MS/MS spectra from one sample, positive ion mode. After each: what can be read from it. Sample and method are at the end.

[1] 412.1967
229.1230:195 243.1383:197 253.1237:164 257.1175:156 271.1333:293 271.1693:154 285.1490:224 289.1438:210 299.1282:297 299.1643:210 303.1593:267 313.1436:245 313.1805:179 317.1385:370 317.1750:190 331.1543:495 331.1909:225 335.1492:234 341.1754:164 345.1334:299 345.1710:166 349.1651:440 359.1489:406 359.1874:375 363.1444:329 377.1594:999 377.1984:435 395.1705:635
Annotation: Likely formula C20H26O8 ([M+NH4]+, ion C20H30NO8+). It comes off at 409 s.
Fragment ions: m/z 229.1230 C15H17O2+; m/z 243.1383 C16H19O2+; m/z 271.1333 C17H19O3+; m/z 271.1693 C18H23O2+; m/z 285.1490 C18H21O3+; m/z 289.1438 C17H21O4+; m/z 299.1282 C18H19O4+; m/z 299.1643 C19H23O3+; m/z 303.1593 C18H23O4+; m/z 313.1436 C19H21O4+ loss of CH9NO4; m/z 317.1385 C18H21O5+ loss of C2H9NO3; m/z 317.1750 C19H25O4+ loss of CH5NO4; m/z 331.1543 C19H23O5+ loss of CH7NO3; m/z 335.1492 C18H23O6+ loss of C2H7NO2; m/z 345.1334 C19H21O6+ loss of CH9NO2; m/z 349.1651 C19H25O6+ loss of CH5NO2; m/z 359.1489 C20H23O6+ loss of 2 H2O + NH3; m/z 363.1444 C19H23O7+ loss of CH7NO; m/z 377.1594 C20H25O7+ loss of H2O + NH3; m/z 395.1705 C20H27O8+ loss of NH3

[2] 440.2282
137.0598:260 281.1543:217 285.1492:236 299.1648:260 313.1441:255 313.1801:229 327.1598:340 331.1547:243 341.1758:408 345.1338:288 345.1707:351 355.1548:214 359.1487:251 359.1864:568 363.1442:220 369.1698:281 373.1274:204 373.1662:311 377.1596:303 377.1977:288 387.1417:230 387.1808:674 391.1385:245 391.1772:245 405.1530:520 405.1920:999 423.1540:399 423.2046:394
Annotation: Likely formula C22H30O8 ([M+NH4]+, ion C22H34NO8+). It comes off at 410 s.
Fragment ions: m/z 137.0598 C8H9O2+; m/z 281.1543 C19H21O2+; m/z 299.1648 C19H23O3+; m/z 313.1441 C19H21O4+; m/z 313.1801 C20H25O3+; m/z 327.1598 C20H23O4+; m/z 331.1547 C19H23O5+; m/z 341.1758 C21H25O4+ loss of CH9NO4; m/z 345.1338 C19H21O6+ loss of C3H13NO2; m/z 345.1707 C20H25O5+ loss of C2H9NO3; m/z 355.1548 C21H23O5+ loss of CH11NO3; m/z 359.1487 C20H23O6+ loss of C2H11NO2; m/z 359.1864 C21H27O5+ loss of CH7NO3; m/z 363.1442 C19H23O7+ loss of C3H11NO; m/z 369.1698 C22H25O5+ loss of H9NO3; m/z 373.1662 C21H25O6+ loss of CH9NO2; m/z 377.1596 C20H25O7+ loss of C2H9NO; m/z 387.1808 C22H27O6+ loss of 2 H2O + NH3; m/z 405.1920 C22H29O7+ loss of H2O + NH3

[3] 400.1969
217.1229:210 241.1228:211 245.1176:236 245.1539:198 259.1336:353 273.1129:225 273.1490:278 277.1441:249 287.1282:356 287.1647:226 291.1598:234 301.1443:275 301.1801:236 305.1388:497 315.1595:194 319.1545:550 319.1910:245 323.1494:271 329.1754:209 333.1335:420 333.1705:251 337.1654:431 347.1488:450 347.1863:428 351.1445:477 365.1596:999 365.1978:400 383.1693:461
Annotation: Likely formula C19H26O8 ([M+NH4]+, ion C19H30NO8+). It comes off at 410 s.
Fragment ions: m/z 217.1229 C14H17O2+; m/z 241.1228 C16H17O2+; m/z 245.1539 C16H21O2+; m/z 259.1336 C16H19O3+; m/z 273.1129 C16H17O4+; m/z 273.1490 C17H21O3+; m/z 277.1441 C16H21O4+; m/z 287.1282 C17H19O4+; m/z 287.1647 C18H23O3+; m/z 291.1598 C17H23O4+; m/z 301.1443 C18H21O4+ loss of CH9NO4; m/z 305.1388 C17H21O5+ loss of C2H9NO3; m/z 319.1545 C18H23O5+ loss of CH7NO3; m/z 323.1494 C17H23O6+ loss of C2H7NO2; m/z 333.1335 C18H21O6+ loss of CH9NO2; m/z 337.1654 C18H25O6+ loss of CH5NO2; m/z 347.1488 C19H23O6+ loss of 2 H2O + NH3; m/z 351.1445 C18H23O7+ loss of CH7NO; m/z 365.1596 C19H25O7+ loss of H2O + NH3; m/z 383.1693 C19H27O8+ loss of NH3

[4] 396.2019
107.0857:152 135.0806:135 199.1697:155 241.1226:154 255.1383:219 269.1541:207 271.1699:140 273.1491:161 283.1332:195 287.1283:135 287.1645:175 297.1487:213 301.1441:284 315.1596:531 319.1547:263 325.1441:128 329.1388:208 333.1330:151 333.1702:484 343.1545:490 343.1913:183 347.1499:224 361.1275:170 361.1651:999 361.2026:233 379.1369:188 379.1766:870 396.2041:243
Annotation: Likely formula C20H26O7 ([M+NH4]+, ion C20H30NO7+). It comes off at 410 s.
Fragment ions: m/z 107.0857 C8H11+; m/z 135.0806 C9H11O+; m/z 199.1697 C12H23O2+; m/z 255.1383 C17H19O2+; m/z 269.1541 C18H21O2+; m/z 271.1699 C18H23O2+; m/z 273.1491 C17H21O3+; m/z 283.1332 C18H19O3+; m/z 287.1283 C17H19O4+; m/z 287.1645 C18H23O3+; m/z 297.1487 C19H21O3+ loss of CH9NO4; m/z 301.1441 C18H21O4+ loss of C2H9NO3; m/z 315.1596 C19H23O4+ loss of CH7NO3; m/z 319.1547 C18H23O5+ loss of C2H7NO2; m/z 325.1441 C20H21O4+ loss of H9NO3; m/z 329.1388 C19H21O5+ loss of CH9NO2; m/z 333.1330 C18H21O6+ loss of C2H9NO; m/z 333.1702 C19H25O5+ loss of CH5NO2; m/z 343.1545 C20H23O5+ loss of 2 H2O + NH3; m/z 347.1499 C19H23O6+ loss of CH7NO; m/z 361.1651 C20H25O6+ loss of H2O + NH3; m/z 379.1766 C20H27O7+ loss of NH3; m/z 396.2041 C20H30NO7+ (precursor)

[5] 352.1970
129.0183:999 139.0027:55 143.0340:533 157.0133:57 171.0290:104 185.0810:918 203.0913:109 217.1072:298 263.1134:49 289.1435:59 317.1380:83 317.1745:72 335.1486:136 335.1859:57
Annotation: Likely formula C15H26O8 ([M+NH4]+, ion C15H30NO8+). Class: Carboxylic acids and derivatives. It comes off at 411 s.
Fragment ions: m/z 129.0183 C5H5O4+; m/z 143.0340 C6H7O4+; m/z 157.0133 C6H5O5+; m/z 171.0290 C7H7O5+; m/z 185.0810 C9H13O4+; m/z 203.0913 C9H15O5+; m/z 217.1072 C10H17O5+; m/z 263.1134 C11H19O7+ loss of C4H11NO

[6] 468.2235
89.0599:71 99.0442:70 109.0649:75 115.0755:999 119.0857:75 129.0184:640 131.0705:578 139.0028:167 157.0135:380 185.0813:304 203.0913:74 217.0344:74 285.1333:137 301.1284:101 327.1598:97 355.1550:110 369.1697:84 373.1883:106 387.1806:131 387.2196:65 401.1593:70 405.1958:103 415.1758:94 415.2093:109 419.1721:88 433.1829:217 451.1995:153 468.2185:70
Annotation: Likely formula C23H30O9 ([M+NH4]+, ion C23H34NO9+). It comes off at 412 s.
Fragment ions: m/z 89.0599 C4H9O2+; m/z 99.0442 C5H7O2+; m/z 109.0649 C7H9O+; m/z 115.0755 C6H11O2+; m/z 119.0857 C9H11+; m/z 129.0184 C5H5O4+; m/z 131.0705 C6H11O3+; m/z 157.0135 C6H5O5+; m/z 185.0813 C9H13O4+; m/z 203.0913 C9H15O5+; m/z 217.0344 C8H9O7+; m/z 285.1333 C14H21O6+; m/z 301.1284 C14H21O7+; m/z 327.1598 C20H23O4+; m/z 355.1550 C21H23O5+; m/z 369.1697 C22H25O5+ loss of CH9NO4; m/z 373.1883 C21H27NO5+•; m/z 387.1806 C22H27O6+ loss of CH7NO3; m/z 401.1593 C22H25O7+ loss of CH9NO2; m/z 415.1758 C23H27O7+ loss of 2 H2O + NH3; m/z 468.2185 C23H34NO9+ (precursor)

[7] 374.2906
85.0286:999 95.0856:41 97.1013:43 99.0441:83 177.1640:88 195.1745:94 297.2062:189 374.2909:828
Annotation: Level 3: CAR 13:0;O | C20H39NO5 | [M+H]+. It comes off at 413 s.
Fragment ions: m/z 85.0286 C4H5O2+; m/z 95.0856 C7H11+; m/z 97.1013 C7H13+; m/z 99.0441 C5H7O2+; m/z 177.1640 C13H21+; m/z 195.1745 C13H23O+; m/z 297.2062 C17H29O4+ loss of C3H11NO; m/z 374.2909 C20H40NO5+ (precursor)

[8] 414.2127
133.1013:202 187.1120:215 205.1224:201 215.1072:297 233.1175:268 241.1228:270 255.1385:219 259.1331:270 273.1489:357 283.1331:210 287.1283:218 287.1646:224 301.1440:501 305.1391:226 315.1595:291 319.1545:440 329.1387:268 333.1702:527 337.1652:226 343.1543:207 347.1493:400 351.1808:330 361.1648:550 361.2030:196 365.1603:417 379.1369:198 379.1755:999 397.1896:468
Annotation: Likely formula C20H28O8 ([M+NH4]+, ion C20H32NO8+). It comes off at 414 s.
Fragment ions: m/z 133.1013 C10H13+; m/z 187.1120 C13H15O+; m/z 205.1224 C13H17O2+; m/z 215.1072 C14H15O2+; m/z 233.1175 C14H17O3+; m/z 255.1385 C17H19O2+; m/z 273.1489 C17H21O3+; m/z 283.1331 C18H19O3+; m/z 287.1283 C17H19O4+; m/z 287.1646 C18H23O3+; m/z 301.1440 C18H21O4+; m/z 305.1391 C17H21O5+; m/z 315.1595 C19H23O4+ loss of CH9NO4; m/z 319.1545 C18H23O5+ loss of C2H9NO3; m/z 329.1387 C19H21O5+ loss of CH11NO3; m/z 333.1702 C19H25O5+ loss of CH7NO3; m/z 337.1652 C18H25O6+ loss of C2H7NO2; m/z 343.1543 C20H23O5+ loss of H9NO3; m/z 347.1493 C19H23O6+ loss of CH9NO2; m/z 351.1808 C19H27O6+ loss of CH5NO2; m/z 361.1648 C20H25O6+ loss of 2 H2O + NH3; m/z 365.1603 C19H25O7+ loss of CH7NO; m/z 379.1755 C20H27O7+ loss of H2O + NH3

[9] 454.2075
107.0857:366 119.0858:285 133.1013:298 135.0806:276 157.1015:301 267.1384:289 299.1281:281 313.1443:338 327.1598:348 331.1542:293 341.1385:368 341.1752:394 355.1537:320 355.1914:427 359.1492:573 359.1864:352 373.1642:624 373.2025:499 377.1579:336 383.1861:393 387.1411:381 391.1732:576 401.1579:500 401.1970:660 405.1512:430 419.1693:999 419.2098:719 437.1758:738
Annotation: Likely formula C22H28O9 ([M+NH4]+, ion C22H32NO9+). It comes off at 415 s.
Fragment ions: m/z 107.0857 C8H11+; m/z 119.0858 C9H11+; m/z 133.1013 C10H13+; m/z 135.0806 C9H11O+; m/z 157.1015 C12H13+; m/z 313.1443 C19H21O4+; m/z 327.1598 C20H23O4+; m/z 331.1542 C19H23O5+; m/z 341.1385 C20H21O5+; m/z 341.1752 C21H25O4+; m/z 355.1537 C21H23O5+ loss of CH9NO4; m/z 359.1492 C20H23O6+ loss of C2H9NO3; m/z 359.1864 C21H27O5+ loss of CH5NO4; m/z 373.1642 C21H25O6+ loss of CH7NO3; m/z 419.1693 C22H27O8+ loss of H2O + NH3

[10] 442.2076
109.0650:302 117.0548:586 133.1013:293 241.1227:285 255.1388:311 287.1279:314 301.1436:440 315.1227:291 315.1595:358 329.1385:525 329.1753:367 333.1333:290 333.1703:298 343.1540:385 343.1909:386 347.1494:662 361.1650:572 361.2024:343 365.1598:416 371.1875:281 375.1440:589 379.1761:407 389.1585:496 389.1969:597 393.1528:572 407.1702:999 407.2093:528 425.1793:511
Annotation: Likely formula C21H28O9 ([M+NH4]+, ion C21H32NO9+). It comes off at 415 s.
Fragment ions: m/z 109.0650 C7H9O+; m/z 117.0548 C5H9O3+; m/z 133.1013 C10H13+; m/z 241.1227 C16H17O2+; m/z 301.1436 C18H21O4+; m/z 315.1227 C18H19O5+; m/z 315.1595 C19H23O4+; m/z 329.1385 C19H21O5+; m/z 329.1753 C20H25O4+; m/z 333.1333 C18H21O6+; m/z 333.1703 C19H25O5+; m/z 343.1540 C20H23O5+ loss of CH9NO4; m/z 347.1494 C19H23O6+ loss of C2H9NO3; m/z 361.1650 C20H25O6+ loss of CH7NO3; m/z 365.1598 C19H25O7+ loss of C2H7NO2; m/z 375.1440 C20H23O7+ loss of CH9NO2; m/z 379.1761 C20H27O7+ loss of CH5NO2; m/z 407.1702 C21H27O8+ loss of H2O + NH3

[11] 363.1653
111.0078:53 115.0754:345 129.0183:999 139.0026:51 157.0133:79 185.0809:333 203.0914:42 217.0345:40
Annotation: The ion is C16H27O9+. Class: Carboxylic acids and derivatives. It comes off at 415 s.
Fragment ions: m/z 111.0078 C5H3O3+; m/z 115.0754 C6H11O2+; m/z 129.0183 C5H5O4+; m/z 157.0133 C6H5O5+; m/z 185.0809 C9H13O4+; m/z 203.0914 C9H15O5+; m/z 217.0345 C8H9O7+

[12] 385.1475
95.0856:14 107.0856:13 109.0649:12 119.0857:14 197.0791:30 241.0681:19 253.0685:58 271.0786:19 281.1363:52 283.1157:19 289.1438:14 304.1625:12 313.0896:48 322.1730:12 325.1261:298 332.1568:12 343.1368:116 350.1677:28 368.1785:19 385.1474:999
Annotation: Likely formula C16H26O9 ([M+Na]+, ion C16H26NaO9+). Class: Carboxylic acids and derivatives. It comes off at 416 s.
Fragment ions: m/z 95.0856 C7H11+; m/z 107.0856 C8H11+; m/z 109.0649 C7H9O+; m/z 119.0857 C9H11+; m/z 197.0791 C8H14NaO4+; m/z 241.0681 C9H14NaO6+; m/z 253.0685 C10H14NaO6+; m/z 271.0786 C10H16NaO7+; m/z 281.1363 C13H22NaO5+; m/z 283.1157 C12H20NaO6+; m/z 313.0896 C12H18NaO8+ loss of C4H8O; m/z 325.1261 C14H22NaO7+ loss of C2H4O2; m/z 343.1368 C14H24NaO8+ loss of C2H2O; m/z 385.1474 C16H26NaO9+ (precursor)

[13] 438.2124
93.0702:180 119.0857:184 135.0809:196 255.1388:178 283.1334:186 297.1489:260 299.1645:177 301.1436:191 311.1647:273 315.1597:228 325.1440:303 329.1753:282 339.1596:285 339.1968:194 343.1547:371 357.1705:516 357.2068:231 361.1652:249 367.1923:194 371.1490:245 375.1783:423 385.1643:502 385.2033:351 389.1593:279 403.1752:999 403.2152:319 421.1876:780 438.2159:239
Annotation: Likely formula C22H28O8 ([M+NH4]+, ion C22H32NO8+). It comes off at 417 s.
Fragment ions: m/z 93.0702 C7H9+; m/z 119.0857 C9H11+; m/z 135.0809 C9H11O+; m/z 255.1388 C17H19O2+; m/z 297.1489 C19H21O3+; m/z 299.1645 C19H23O3+; m/z 301.1436 C18H21O4+; m/z 311.1647 C20H23O3+; m/z 315.1597 C19H23O4+; m/z 325.1440 C20H21O4+; m/z 329.1753 C20H25O4+; m/z 339.1596 C21H23O4+ loss of CH9NO4; m/z 343.1547 C20H23O5+ loss of C2H9NO3; m/z 357.1705 C21H25O5+ loss of CH7NO3; m/z 361.1652 C20H25O6+ loss of C2H7NO2; m/z 371.1490 C21H23O6+ loss of CH9NO2; m/z 385.1643 C22H25O6+ loss of 2 H2O + NH3; m/z 389.1593 C21H25O7+ loss of CH7NO; m/z 403.1752 C22H27O7+ loss of H2O + NH3; m/z 421.1876 C22H29O8+ loss of NH3; m/z 438.2159 C22H32NO8+ (precursor)

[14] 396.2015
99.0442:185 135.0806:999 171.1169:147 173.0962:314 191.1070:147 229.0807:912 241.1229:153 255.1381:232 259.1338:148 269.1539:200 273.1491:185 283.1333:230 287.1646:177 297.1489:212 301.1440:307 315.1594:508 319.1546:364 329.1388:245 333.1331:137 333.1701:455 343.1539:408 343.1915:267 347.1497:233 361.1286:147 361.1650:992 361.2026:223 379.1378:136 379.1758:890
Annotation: Likely formula C20H26O7 ([M+NH4]+, ion C20H30NO7+). It comes off at 418 s.
Fragment ions: m/z 99.0442 C5H7O2+; m/z 135.0806 C9H11O+; m/z 171.1169 C13H15+; m/z 173.0962 C12H13O+; m/z 191.1070 C12H15O2+; m/z 255.1381 C17H19O2+; m/z 259.1338 C16H19O3+; m/z 269.1539 C18H21O2+; m/z 273.1491 C17H21O3+; m/z 283.1333 C18H19O3+; m/z 287.1646 C18H23O3+; m/z 297.1489 C19H21O3+ loss of CH9NO4; m/z 301.1440 C18H21O4+ loss of C2H9NO3; m/z 315.1594 C19H23O4+ loss of CH7NO3; m/z 319.1546 C18H23O5+ loss of C2H7NO2; m/z 329.1388 C19H21O5+ loss of CH9NO2; m/z 333.1331 C18H21O6+ loss of C2H9NO; m/z 333.1701 C19H25O5+ loss of CH5NO2; m/z 343.1539 C20H23O5+ loss of 2 H2O + NH3; m/z 347.1497 C19H23O6+ loss of CH7NO; m/z 361.1650 C20H25O6+ loss of H2O + NH3; m/z 379.1758 C20H27O7+ loss of NH3

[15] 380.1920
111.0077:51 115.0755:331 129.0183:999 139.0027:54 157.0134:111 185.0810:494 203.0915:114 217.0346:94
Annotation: Likely formula C16H26O9 ([M+NH4]+, ion C16H30NO9+). Class: Carboxylic acids and derivatives. It comes off at 418 s.
Fragment ions: m/z 111.0077 C5H3O3+; m/z 115.0755 C6H11O2+; m/z 129.0183 C5H5O4+; m/z 157.0134 C6H5O5+; m/z 185.0810 C9H13O4+; m/z 203.0915 C9H15O5+

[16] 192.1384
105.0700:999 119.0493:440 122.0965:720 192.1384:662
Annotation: Likely formula C12H17NO ([M+H]+, ion C12H18NO+). It comes off at 418 s.
Chance of each structure for C12H17NO [M+H]+: N-Phenethylisobutyramide, CC(C)C(=O)NCCc1ccccc1 (0.17); C4 0 N-Acyl 2-phenylethylamine, CCCC(=O)NCCc1ccccc1 (0.07); none of these (0.76)
Fragment ions: m/z 105.0700 C8H9+ loss of C4H9NO; m/z 119.0493 C8H7O+ loss of C4H11N; m/z 122.0965 C8H12N+ loss of C4H6O; m/z 192.1384 C12H18NO+ (precursor)

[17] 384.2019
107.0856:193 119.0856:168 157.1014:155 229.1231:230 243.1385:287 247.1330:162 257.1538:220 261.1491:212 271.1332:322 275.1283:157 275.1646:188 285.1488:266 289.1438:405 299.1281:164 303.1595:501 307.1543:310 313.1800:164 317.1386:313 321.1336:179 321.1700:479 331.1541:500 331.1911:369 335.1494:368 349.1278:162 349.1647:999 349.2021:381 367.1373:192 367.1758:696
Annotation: Likely formula C19H26O7 ([M+NH4]+, ion C19H30NO7+). It comes off at 419 s.
Fragment ions: m/z 107.0856 C8H11+; m/z 119.0856 C9H11+; m/z 157.1014 C12H13+; m/z 243.1385 C16H19O2+; m/z 247.1330 C15H19O3+; m/z 257.1538 C17H21O2+; m/z 261.1491 C16H21O3+; m/z 271.1332 C17H19O3+; m/z 275.1283 C16H19O4+; m/z 275.1646 C17H23O3+; m/z 285.1488 C18H21O3+ loss of CH9NO4; m/z 289.1438 C17H21O4+ loss of C2H9NO3; m/z 299.1281 C18H19O4+ loss of CH11NO3; m/z 303.1595 C18H23O4+ loss of CH7NO3; m/z 307.1543 C17H23O5+ loss of C2H7NO2; m/z 317.1386 C18H21O5+ loss of CH9NO2; m/z 321.1336 C17H21O6+ loss of C2H9NO; m/z 321.1700 C18H25O5+ loss of CH5NO2; m/z 331.1541 C19H23O5+ loss of 2 H2O + NH3; m/z 335.1494 C18H23O6+ loss of CH7NO; m/z 349.1647 C19H25O6+ loss of H2O + NH3; m/z 367.1758 C19H27O7+ loss of NH3

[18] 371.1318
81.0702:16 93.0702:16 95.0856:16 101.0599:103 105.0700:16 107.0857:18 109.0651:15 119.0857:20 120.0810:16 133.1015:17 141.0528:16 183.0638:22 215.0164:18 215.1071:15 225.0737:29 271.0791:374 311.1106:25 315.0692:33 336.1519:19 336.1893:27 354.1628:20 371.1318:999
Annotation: Likely formula C15H24O9 ([M+Na]+, ion C15H24NaO9+). Class: Carboxylic acids and derivatives. It comes off at 423 s.
Fragment ions: m/z 81.0702 C6H9+; m/z 93.0702 C7H9+; m/z 95.0856 C7H11+; m/z 101.0599 C5H9O2+; m/z 105.0700 C8H9+; m/z 107.0857 C8H11+; m/z 109.0651 C7H9O+; m/z 119.0857 C9H11+; m/z 133.1015 C10H13+; m/z 141.0528 C5H10NaO3+; m/z 183.0638 C7H12NaO4+; m/z 215.0164 C6H8NaO7+; m/z 215.1071 C14H15O2+; m/z 225.0737 C9H14NaO5+; m/z 271.0791 C10H16NaO7+; m/z 311.1106 C13H20NaO7+ loss of C2H4O2; m/z 315.0692 C11H16NaO9+ loss of C4H8; m/z 371.1318 C15H24NaO9+ (precursor)

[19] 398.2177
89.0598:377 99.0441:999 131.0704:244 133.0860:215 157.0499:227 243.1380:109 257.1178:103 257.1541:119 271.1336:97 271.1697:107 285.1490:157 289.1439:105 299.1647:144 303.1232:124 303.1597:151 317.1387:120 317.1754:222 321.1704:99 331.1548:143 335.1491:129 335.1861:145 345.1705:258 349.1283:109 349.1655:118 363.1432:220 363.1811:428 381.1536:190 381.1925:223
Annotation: Likely formula C20H28O7 ([M+NH4]+, ion C20H32NO7+). It comes off at 424 s.
Fragment ions: m/z 89.0598 C4H9O2+; m/z 99.0441 C5H7O2+; m/z 131.0704 C6H11O3+; m/z 133.0860 C6H13O3+; m/z 157.0499 C7H9O4+; m/z 257.1541 C17H21O2+; m/z 271.1336 C17H19O3+; m/z 271.1697 C18H23O2+; m/z 285.1490 C18H21O3+; m/z 289.1439 C17H21O4+; m/z 299.1647 C19H23O3+ loss of CH9NO4; m/z 303.1232 C17H19O5+ loss of C3H13NO2; m/z 303.1597 C18H23O4+ loss of C2H9NO3; m/z 317.1387 C18H21O5+ loss of C2H11NO2; m/z 317.1754 C19H25O4+ loss of CH7NO3; m/z 321.1704 C18H25O5+ loss of C2H7NO2; m/z 331.1548 C19H23O5+ loss of CH9NO2; m/z 335.1491 C18H23O6+ loss of C2H9NO; m/z 335.1861 C19H27O5+ loss of CH5NO2; m/z 345.1705 C20H25O5+ loss of 2 H2O + NH3; m/z 349.1655 C19H25O6+ loss of CH7NO; m/z 363.1811 C20H27O6+ loss of H2O + NH3; m/z 381.1925 C20H29O7+ loss of NH3

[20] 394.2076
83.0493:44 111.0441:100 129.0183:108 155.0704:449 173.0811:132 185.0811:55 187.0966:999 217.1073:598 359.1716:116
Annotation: Likely formula C17H28O9 ([M+NH4]+, ion C17H32NO9+). Class: Carboxylic acids and derivatives. It comes off at 424 s.
Chance of each structure for C17H28O9 [M+NH4]+: COC(=O)CCCCC(=O)OCCOCCOC(=O)CCCCC(=O)O (in silico) (0.14); none of these (0.86)
Fragment ions: m/z 83.0493 C5H7O+; m/z 111.0441 C6H7O2+; m/z 129.0183 C5H5O4+; m/z 155.0704 C8H11O3+; m/z 173.0811 C8H13O4+; m/z 185.0811 C9H13O4+; m/z 187.0966 C9H15O4+; m/z 217.1073 C10H17O5+; m/z 359.1716 C17H27O8+ loss of H2O + NH3

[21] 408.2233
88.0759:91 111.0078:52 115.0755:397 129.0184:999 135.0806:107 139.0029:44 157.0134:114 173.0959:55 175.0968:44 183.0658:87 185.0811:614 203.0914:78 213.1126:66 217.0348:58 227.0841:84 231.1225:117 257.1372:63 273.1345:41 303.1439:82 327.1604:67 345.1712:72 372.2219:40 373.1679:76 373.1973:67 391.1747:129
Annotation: Likely formula C18H30O9 ([M+NH4]+, ion C18H34NO9+). Class: Carboxylic acids and derivatives. It comes off at 425 s.
Fragment ions: m/z 111.0078 C5H3O3+; m/z 115.0755 C6H11O2+; m/z 129.0184 C5H5O4+; m/z 135.0806 C9H11O+; m/z 157.0134 C6H5O5+; m/z 173.0959 C12H13O+; m/z 175.0968 C8H15O4+; m/z 183.0658 C9H11O4+; m/z 185.0811 C9H13O4+; m/z 203.0914 C9H15O5+; m/z 213.1126 C11H17O4+; m/z 217.0348 C8H9O7+; m/z 231.1225 C11H19O5+; m/z 273.1345 C13H21O6+; m/z 303.1439 C14H23O7+

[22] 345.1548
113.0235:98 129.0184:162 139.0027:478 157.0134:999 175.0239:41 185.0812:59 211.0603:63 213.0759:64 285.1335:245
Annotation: The ion is C16H25O8+. Class: Carboxylic acids and derivatives. It comes off at 426 s.
Fragment ions: m/z 113.0235 C5H5O3+; m/z 129.0184 C5H5O4+; m/z 157.0134 C6H5O5+; m/z 175.0239 C6H7O6+; m/z 185.0812 C9H13O4+; m/z 211.0603 C10H11O5+; m/z 213.0759 C10H13O5+; m/z 285.1335 C14H21O6+ loss of C2H4O2

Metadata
Source given for the study: environmental samples
Acquired on: Q Exactive
Study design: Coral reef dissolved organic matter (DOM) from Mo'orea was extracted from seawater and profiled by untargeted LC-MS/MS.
Setting: coral reef, Mo'orea
Method: Q Exactive LC-MS/MS, PPL extract
Material: seawater DOM (PPL extract)
Dataset: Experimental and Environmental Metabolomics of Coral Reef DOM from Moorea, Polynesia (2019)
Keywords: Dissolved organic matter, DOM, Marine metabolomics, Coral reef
